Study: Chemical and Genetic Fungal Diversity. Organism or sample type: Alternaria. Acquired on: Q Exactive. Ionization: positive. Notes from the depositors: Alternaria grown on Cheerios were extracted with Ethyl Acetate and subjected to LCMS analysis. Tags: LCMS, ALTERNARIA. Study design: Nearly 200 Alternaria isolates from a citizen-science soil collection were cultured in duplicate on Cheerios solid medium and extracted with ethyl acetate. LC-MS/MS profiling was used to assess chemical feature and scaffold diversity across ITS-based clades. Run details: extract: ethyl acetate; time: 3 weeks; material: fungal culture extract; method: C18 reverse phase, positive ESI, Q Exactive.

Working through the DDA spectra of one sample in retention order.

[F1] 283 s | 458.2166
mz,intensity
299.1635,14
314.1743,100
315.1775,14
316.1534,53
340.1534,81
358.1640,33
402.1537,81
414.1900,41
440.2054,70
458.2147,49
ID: Ion formula C25H32NO7+; adduct and structure open. Confidence 0.95.
Peak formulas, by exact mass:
- 299.1635 C19H23O3+ (C6H9NO4 lost)
- 314.1743 C19H24NO3+ (C6H8O4 lost)
- 316.1534 C18H22NO4+ (C7H10O3 lost)
- 340.1534 C20H22NO4+ (C5H10O3 lost)
- 358.1640 C20H24NO5+ (C5H8O2 lost)
- 402.1537 C21H24NO7+ (C4H8 lost)
- 414.1900 C23H28NO6+ (C2H4O lost)
- 440.2054 C25H30NO6+ (H2O lost)
- 458.2147 precursor

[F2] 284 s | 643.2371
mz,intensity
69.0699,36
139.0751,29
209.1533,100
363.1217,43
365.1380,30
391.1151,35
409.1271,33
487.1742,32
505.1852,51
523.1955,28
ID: Likely formula C33H38O13 ([M+H]+, ion C33H39O13+). Confidence 0.94.
Peak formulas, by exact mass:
- 69.0699 C5H9+
- 139.0751 C8H11O2+
- 209.1533 C13H21O2+
- 363.1217 C22H19O5+
- 365.1380 C22H21O5+
- 391.1151 C23H19O6+
- 409.1271 C23H21O7+
- 505.1852 C29H29O8+ (C4H10O5 lost)
- 523.1955 C29H31O9+ (C4H8O4 lost)

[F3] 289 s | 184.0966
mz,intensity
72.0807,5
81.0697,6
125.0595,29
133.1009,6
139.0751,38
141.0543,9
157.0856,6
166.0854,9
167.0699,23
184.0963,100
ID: Ion formula C9H14NO3+; adduct and structure open. Confidence 1.00.
Peak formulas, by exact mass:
- 72.0807 C4H10N+ (C5H4O3 lost)
- 81.0697 C6H9+ (C3H5NO3 lost)
- 125.0595 C7H9O2+ (C2H5NO lost)
- 139.0751 C8H11O2+ (CH3NO lost)
- 141.0543 C7H9O3+ (C2H5N lost)
- 157.0856 C8H13O3+ (HCN lost)
- 166.0854 C9H12NO2+ (H2O lost)
- 167.0699 C9H11O3+ (NH3 lost)
- 184.0963 precursor

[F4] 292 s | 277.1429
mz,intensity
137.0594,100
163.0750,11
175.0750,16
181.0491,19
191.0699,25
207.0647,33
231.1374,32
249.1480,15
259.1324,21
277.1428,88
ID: Ion formula C16H21O4+; adduct and structure open. Confidence 1.00.
Peak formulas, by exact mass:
- 137.0594 C8H9O2+ (C8H12O2 lost)
- 163.0750 C10H11O2+ (C6H10O2 lost)
- 175.0750 C11H11O2+ (C5H10O2 lost)
- 181.0491 C9H9O4+ (C7H12 lost)
- 191.0699 C11H11O3+ (C5H10O lost)
- 207.0647 C11H11O4+ (C5H10 lost)
- 231.1374 C15H19O2+ (CH2O2 lost)
- 249.1480 C15H21O3+ (CO lost)
- 259.1324 C16H19O3+ (H2O lost)
- 277.1428 precursor

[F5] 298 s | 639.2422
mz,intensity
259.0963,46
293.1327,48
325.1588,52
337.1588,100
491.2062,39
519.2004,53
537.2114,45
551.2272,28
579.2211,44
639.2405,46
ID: Ion formula C34H39O12+; adduct and structure open. Confidence 1.00.
Peak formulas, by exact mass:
- 259.0963 C15H15O4+
- 293.1327 C23H17+
- 325.1588 C24H21O+
- 337.1588 C25H21O+
- 491.2062 C29H31O7+ (C5H8O5 lost)
- 519.2004 C30H31O8+ (C4H8O4 lost)
- 537.2114 C30H33O9+ (C4H6O3 lost)
- 551.2272 C31H35O9+ (C3H4O3 lost)
- 579.2211 C32H35O10+ (C2H4O2 lost)
- 639.2405 precursor

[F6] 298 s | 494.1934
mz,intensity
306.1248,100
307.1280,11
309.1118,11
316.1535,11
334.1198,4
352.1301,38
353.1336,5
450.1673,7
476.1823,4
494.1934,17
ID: Ion C24H25FN7O4+; neutral C24H24FN7O4, RDBE 16; structure open.
Peak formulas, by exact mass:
- 306.1248 C15H17FN3O3+ (C9H8N4O lost)
- 450.1673 C22H21FN7O3+ (C2H4O lost)
- 476.1823 C24H23FN7O3+ (H2O lost)
- 494.1934 precursor

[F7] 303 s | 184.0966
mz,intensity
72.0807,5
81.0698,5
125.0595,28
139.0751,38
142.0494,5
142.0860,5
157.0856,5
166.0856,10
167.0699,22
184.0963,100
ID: Ion formula C9H14NO3+; adduct and structure open. Confidence 1.00.
Peak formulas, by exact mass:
- 72.0807 C4H10N+ (C5H4O3 lost)
- 81.0698 C6H9+ (C3H5NO3 lost)
- 125.0595 C7H9O2+ (C2H5NO lost)
- 139.0751 C8H11O2+ (CH3NO lost)
- 142.0494 C6H8NO3+ (C3H6 lost)
- 142.0860 C7H12NO2+ (C2H2O lost)
- 157.0856 C8H13O3+ (HCN lost)
- 166.0856 C9H12NO2+ (H2O lost)
- 167.0699 C9H11O3+ (NH3 lost)
- 184.0963 precursor

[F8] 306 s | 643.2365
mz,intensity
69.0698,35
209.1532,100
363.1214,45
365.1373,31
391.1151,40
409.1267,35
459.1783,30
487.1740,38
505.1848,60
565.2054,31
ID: Likely formula C33H38O13 ([M+H]+, ion C33H39O13+). Confidence 0.94.
Peak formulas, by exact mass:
- 69.0698 C5H9+
- 209.1532 C13H21O2+
- 363.1214 C22H19O5+
- 365.1373 C22H21O5+
- 391.1151 C23H19O6+
- 409.1267 C23H21O7+
- 459.1783 C28H27O6+ (C5H12O7 lost)
- 505.1848 C29H29O8+ (C4H10O5 lost)
- 565.2054 C31H33O10+ (C2H6O3 lost)
